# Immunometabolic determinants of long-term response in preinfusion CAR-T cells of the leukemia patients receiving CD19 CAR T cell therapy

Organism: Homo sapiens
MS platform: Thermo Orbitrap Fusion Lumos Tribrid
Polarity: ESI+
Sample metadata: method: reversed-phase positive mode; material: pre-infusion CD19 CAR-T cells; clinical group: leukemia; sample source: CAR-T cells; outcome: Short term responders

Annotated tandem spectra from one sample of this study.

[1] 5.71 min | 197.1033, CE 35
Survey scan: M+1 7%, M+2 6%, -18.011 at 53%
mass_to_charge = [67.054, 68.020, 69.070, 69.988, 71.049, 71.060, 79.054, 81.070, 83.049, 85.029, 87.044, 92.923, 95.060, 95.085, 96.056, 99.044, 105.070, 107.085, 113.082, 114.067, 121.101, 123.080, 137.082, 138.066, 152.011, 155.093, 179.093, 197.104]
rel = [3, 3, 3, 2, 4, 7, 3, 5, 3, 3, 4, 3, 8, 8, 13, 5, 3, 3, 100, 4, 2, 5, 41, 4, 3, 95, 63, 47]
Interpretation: C8H13N4O2+; most likely C8H12N4O2 as [M+H]+. No structure assigned.
Assigned peaks: m/z 71.060 C3H7N2+; m/z 81.070 C6H9+; m/z 95.060 C5H7N2+; m/z 96.056 C4H6N3+; m/z 99.044 C5H7O2+ loss of C3H6N4; m/z 113.082 C4H9N4+ loss of C4H4O2; m/z 137.082 C6H9N4+ loss of C2H4O2; m/z 155.093 C6H11N4O+ loss of C2H2O; m/z 179.093 C8H11N4O+ loss of H2O; m/z 197.104 precursor

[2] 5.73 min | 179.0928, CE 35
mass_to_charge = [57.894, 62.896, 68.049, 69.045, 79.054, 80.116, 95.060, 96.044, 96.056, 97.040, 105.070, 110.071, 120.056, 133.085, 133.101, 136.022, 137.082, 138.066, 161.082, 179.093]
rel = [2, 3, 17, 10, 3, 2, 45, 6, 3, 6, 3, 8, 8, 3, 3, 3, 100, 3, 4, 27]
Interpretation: C8H11N4O+; most likely C8H10N4O as [M+H]+. No structure assigned.
Assigned peaks: m/z 68.049 C4H6N+; m/z 69.045 C3H5N2+; m/z 95.060 C5H7N2+ loss of C3H4N2O; m/z 96.044 C5H6NO+ loss of C3H5N3; m/z 97.040 C4H5N2O+ loss of C4H6N2; m/z 110.071 C5H8N3+ loss of C3H3NO; m/z 120.056 C6H6N3+ loss of C2H5NO; m/z 137.082 C6H9N4+ loss of C2H2O; m/z 179.093 precursor

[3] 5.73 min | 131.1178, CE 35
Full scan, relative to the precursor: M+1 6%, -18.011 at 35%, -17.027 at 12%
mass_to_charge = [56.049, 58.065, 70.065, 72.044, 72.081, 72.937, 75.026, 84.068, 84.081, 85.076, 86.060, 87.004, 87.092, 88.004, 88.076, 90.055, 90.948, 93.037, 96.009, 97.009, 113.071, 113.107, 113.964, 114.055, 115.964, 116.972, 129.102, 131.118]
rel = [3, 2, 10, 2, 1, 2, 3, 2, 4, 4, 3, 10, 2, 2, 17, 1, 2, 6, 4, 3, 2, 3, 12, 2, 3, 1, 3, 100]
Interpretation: Ion formula C6H15N2O+; adduct and structure open. Likely class: Diazinanes. May be an in-source fragment.
Assigned peaks: m/z 56.049 C3H6N+ loss of C3H9NO; m/z 58.065 C3H8N+ loss of C3H7NO; m/z 70.065 C4H8N+ loss of C2H7NO; m/z 72.044 C3H6NO+ loss of C3H9N; m/z 72.081 C4H10N+ loss of C2H5NO; m/z 84.081 C5H10N+ loss of CH5NO; m/z 85.076 C4H9N2+ loss of C2H6O; m/z 86.060 C4H8NO+ loss of C2H7N; m/z 87.092 C4H11N2+ loss of C2H4O; m/z 88.076 C4H10NO+ loss of C2H5N; m/z 113.107 C6H13N2+ loss of H2O; m/z 131.118 precursor

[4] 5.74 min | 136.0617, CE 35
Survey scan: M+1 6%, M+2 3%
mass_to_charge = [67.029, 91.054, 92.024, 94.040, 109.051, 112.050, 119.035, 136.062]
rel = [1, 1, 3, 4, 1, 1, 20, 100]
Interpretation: [M+H]+ of Adenine (C5H5N5); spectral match. Nc1ncnc2[nH]cnc12.
Assigned peaks: m/z 67.029 C3H3N2+ loss of C2H3N3; m/z 92.024 C4H2N3+ loss of CH4N2; m/z 94.040 C4H4N3+ loss of CH2N2; m/z 109.051 C4H5N4+ loss of HCN; m/z 119.035 C5H3N4+ loss of NH3; m/z 136.062 precursor

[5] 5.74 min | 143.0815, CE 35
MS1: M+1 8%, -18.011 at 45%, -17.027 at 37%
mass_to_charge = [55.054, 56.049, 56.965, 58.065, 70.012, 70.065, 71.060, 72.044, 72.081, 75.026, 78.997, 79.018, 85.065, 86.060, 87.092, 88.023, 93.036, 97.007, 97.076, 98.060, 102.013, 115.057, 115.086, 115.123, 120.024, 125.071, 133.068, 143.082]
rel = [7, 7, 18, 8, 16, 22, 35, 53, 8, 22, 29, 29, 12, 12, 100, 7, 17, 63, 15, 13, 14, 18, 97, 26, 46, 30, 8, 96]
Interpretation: Ion formula C6H11N2O2+; adduct and structure open.
Assigned peaks: m/z 55.054 C4H7+ loss of C2H4N2O2; m/z 56.049 C3H6N+ loss of C3H5NO2; m/z 58.065 C3H8N+ loss of C3H3NO2; m/z 70.065 C4H8N+ loss of C2H3NO2; m/z 71.060 C3H7N2+ loss of C3H4O2; m/z 72.044 C3H6NO+ loss of C3H5NO; m/z 72.081 C4H10N+ loss of C2HNO2; m/z 79.018 C5H3O+ loss of CH8N2O; m/z 85.065 C5H9O+ loss of CH2N2O; m/z 86.060 C4H8NO+ loss of C2H3NO; m/z 87.092 C4H11N2+ loss of C2O2; m/z 97.076 C5H9N2+ loss of CH2O2; m/z 98.060 C5H8NO+ loss of CH3NO; m/z 115.086 C5H11N2O+ loss of CO; m/z 125.071 C6H9N2O+ loss of H2O; m/z 143.082 precursor

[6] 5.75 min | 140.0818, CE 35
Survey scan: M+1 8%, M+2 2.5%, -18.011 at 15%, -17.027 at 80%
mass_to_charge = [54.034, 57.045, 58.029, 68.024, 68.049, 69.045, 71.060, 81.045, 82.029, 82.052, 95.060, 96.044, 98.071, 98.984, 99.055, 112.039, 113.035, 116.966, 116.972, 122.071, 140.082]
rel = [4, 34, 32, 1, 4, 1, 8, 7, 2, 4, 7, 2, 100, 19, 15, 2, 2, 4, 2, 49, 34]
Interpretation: C6H10N3O+; most likely C6H9N3O as [M+H]+. No structure assigned. Likely class: Organonitrogen compounds.
Structure candidates, most likely first: N-(3-methyl-1H-imidazol-3-ium-5-yl)acetamide, CC(=O)Nc1c[n+](C)c[nH]1 as [M+H]+: 6%; N-(1-methylpyrazol-4-yl)acetamide, CC(=O)Nc1cnn(C)c1 as [M+H]+: 6%; none of these: 88%
Assigned peaks: m/z 54.034 C3H4N+ loss of C3H6N2O; m/z 57.045 C2H5N2+ loss of C4H5NO; m/z 58.029 C2H4NO+ loss of C4H6N2; m/z 71.060 C3H7N2+ loss of C3H3NO; m/z 81.045 C4H5N2+ loss of C2H5NO; m/z 95.060 C5H7N2+ loss of CH3NO; m/z 98.071 C4H8N3+ loss of C2H2O; m/z 99.055 C4H7N2O+ loss of C2H3N; m/z 122.071 C6H8N3+ loss of H2O; m/z 140.082 precursor

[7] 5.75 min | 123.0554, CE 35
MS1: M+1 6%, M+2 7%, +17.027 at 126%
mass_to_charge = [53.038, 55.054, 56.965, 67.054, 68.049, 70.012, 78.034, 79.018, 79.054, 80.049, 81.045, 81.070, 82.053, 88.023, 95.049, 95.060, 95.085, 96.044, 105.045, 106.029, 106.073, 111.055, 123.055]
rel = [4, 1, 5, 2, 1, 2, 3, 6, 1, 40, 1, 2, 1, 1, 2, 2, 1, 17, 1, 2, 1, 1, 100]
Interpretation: [M+H]+ of C6H6N2O. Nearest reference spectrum Nicotinamide, NC(=O)c1cccnc1; the fit is partial, so an isomer is as likely. Ambiguous: Isonicotinamide (NC(=O)c1ccncc1) fits too. Belongs to Organoheterocyclic compounds / Pyridines and derivatives.
Assigned peaks: m/z 53.038 C4H5+ loss of C2H2N2O; m/z 68.049 C4H6N+ loss of C2HNO; m/z 78.034 C5H4N+ loss of CH3NO; m/z 80.049 C5H6N+ loss of HNCO; m/z 96.044 C5H6NO+ loss of HCN; m/z 105.045 C6H5N2+ loss of H2O; m/z 106.029 C6H4NO+ loss of NH3; m/z 123.055 precursor

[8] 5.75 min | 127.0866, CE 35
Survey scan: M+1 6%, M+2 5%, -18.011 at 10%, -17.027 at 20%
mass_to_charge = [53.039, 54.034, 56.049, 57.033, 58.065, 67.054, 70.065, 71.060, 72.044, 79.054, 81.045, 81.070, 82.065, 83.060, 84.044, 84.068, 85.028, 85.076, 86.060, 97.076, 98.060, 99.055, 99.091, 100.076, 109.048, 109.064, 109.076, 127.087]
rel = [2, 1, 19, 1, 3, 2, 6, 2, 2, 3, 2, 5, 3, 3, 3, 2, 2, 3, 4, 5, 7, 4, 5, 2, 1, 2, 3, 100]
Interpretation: Ion formula C6H11N2O+; adduct and structure open.
Assigned peaks: m/z 53.039 C4H5+ loss of C2H6N2O; m/z 54.034 C3H4N+ loss of C3H7NO; m/z 56.049 C3H6N+ loss of C3H5NO; m/z 57.033 C3H5O+ loss of C3H6N2; m/z 58.065 C3H8N+ loss of C3H3NO; m/z 67.054 C5H7+ loss of CH4N2O; m/z 70.065 C4H8N+ loss of C2H3NO; m/z 71.060 C3H7N2+ loss of C3H4O; m/z 72.044 C3H6NO+ loss of C3H5N; m/z 81.045 C4H5N2+ loss of C2H6O; m/z 82.065 C5H8N+ loss of CH3NO; m/z 83.060 C4H7N2+ loss of C2H4O; m/z 84.044 C4H6NO+ loss of C2H5N; m/z 85.076 C4H9N2+ loss of C2H2O; m/z 86.060 C4H8NO+ loss of C2H3N; m/z 97.076 C5H9N2+ loss of CH2O; m/z 98.060 C5H8NO+ loss of CH3N; m/z 99.055 C4H7N2O+ loss of C2H4; m/z 99.091 C5H11N2+ loss of CO; m/z 100.076 C5H10NO+ loss of HCN; m/z 109.076 C6H9N2+ loss of H2O; m/z 127.087 precursor

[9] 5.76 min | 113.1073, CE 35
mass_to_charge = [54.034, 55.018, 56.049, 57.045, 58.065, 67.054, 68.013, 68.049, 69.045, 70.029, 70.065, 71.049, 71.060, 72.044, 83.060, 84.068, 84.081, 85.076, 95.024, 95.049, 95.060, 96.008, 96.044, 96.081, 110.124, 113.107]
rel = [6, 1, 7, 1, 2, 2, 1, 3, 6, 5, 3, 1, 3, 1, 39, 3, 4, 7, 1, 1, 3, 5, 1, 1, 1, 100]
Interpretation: Ion formula C6H13N2+; adduct and structure open. May be an in-source fragment.
Assigned peaks: m/z 54.034 C3H4N+ loss of C3H9N; m/z 56.049 C3H6N+ loss of C3H7N; m/z 58.065 C3H8N+ loss of C3H5N; m/z 67.054 C5H7+ loss of CH6N2; m/z 68.049 C4H6N+ loss of C2H7N; m/z 69.045 C3H5N2+ loss of C3H8; m/z 70.065 C4H8N+ loss of C2H5N; m/z 71.060 C3H7N2+ loss of C3H6; m/z 83.060 C4H7N2+ loss of C2H6; m/z 84.081 C5H10N+ loss of CH3N; m/z 85.076 C4H9N2+ loss of C2H4; m/z 113.107 precursor

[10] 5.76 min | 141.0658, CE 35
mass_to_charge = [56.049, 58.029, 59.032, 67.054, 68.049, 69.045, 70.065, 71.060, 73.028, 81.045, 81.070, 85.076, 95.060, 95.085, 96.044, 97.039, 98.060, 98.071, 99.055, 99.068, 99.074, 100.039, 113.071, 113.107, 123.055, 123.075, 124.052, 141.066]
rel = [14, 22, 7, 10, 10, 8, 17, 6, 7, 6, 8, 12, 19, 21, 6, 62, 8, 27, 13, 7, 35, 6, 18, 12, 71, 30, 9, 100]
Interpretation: Ion formula C6H9N2O2+; adduct and structure open.
Assigned peaks: m/z 56.049 C3H6N+ loss of C3H3NO2; m/z 58.029 C2H4NO+ loss of C4H5NO; m/z 67.054 C5H7+ loss of CH2N2O2; m/z 68.049 C4H6N+ loss of C2H3NO2; m/z 69.045 C3H5N2+ loss of C3H4O2; m/z 70.065 C4H8N+ loss of C2HNO2; m/z 71.060 C3H7N2+ loss of C3H2O2; m/z 73.028 C3H5O2+ loss of C3H4N2; m/z 81.045 C4H5N2+ loss of C2H4O2; m/z 85.076 C4H9N2+ loss of C2O2; m/z 95.060 C5H7N2+ loss of CH2O2; m/z 96.044 C5H6NO+ loss of CH3NO; m/z 97.039 C4H5N2O+ loss of C2H4O; m/z 98.060 C5H8NO+ loss of HNCO; m/z 99.055 C4H7N2O+ loss of C2H2O; m/z 100.039 C4H6NO2+ loss of C2H3N; m/z 113.071 C5H9N2O+ loss of CO; m/z 123.055 C6H7N2O+ loss of H2O; m/z 141.066 precursor

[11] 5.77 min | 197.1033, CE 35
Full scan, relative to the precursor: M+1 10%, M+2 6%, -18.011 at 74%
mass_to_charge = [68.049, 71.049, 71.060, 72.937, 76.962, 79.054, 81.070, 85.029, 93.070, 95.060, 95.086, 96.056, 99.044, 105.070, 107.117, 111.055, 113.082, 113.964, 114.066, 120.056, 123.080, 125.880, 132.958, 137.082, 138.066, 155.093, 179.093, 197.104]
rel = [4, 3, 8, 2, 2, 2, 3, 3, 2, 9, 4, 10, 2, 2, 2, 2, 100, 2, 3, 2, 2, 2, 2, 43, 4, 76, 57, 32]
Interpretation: C8H13N4O2+; most likely C8H12N4O2 as [M+H]+. No structure assigned.
Assigned peaks: m/z 68.049 C4H6N+; m/z 71.060 C3H7N2+; m/z 95.060 C5H7N2+; m/z 96.056 C4H6N3+; m/z 113.082 C4H9N4+ loss of C4H4O2; m/z 137.082 C6H9N4+ loss of C2H4O2; m/z 138.066 C6H8N3O+ loss of C2H5NO; m/z 155.093 C6H11N4O+ loss of C2H2O; m/z 179.093 C8H11N4O+ loss of H2O; m/z 197.104 precursor

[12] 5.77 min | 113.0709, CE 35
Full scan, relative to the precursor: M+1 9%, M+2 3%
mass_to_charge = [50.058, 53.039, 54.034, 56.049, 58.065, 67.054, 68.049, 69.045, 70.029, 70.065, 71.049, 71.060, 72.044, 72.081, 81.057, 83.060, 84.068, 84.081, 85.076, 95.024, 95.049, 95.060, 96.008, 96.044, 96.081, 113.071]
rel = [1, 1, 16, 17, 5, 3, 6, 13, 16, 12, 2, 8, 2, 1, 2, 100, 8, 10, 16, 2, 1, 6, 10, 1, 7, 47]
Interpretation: Ion formula C5H9N2O+; adduct and structure open.
Assigned peaks: m/z 54.034 C3H4N+ loss of C2H5NO; m/z 56.049 C3H6N+ loss of C2H3NO; m/z 58.065 C3H8N+ loss of C2HNO; m/z 68.049 C4H6N+ loss of CH3NO; m/z 69.045 C3H5N2+ loss of C2H4O; m/z 70.029 C3H4NO+ loss of C2H5N; m/z 70.065 C4H8N+ loss of HNCO; m/z 71.060 C3H7N2+ loss of C2H2O; m/z 83.060 C4H7N2+ loss of CH2O; m/z 85.076 C4H9N2+ loss of CO; m/z 95.060 C5H7N2+ loss of H2O; m/z 113.071 precursor
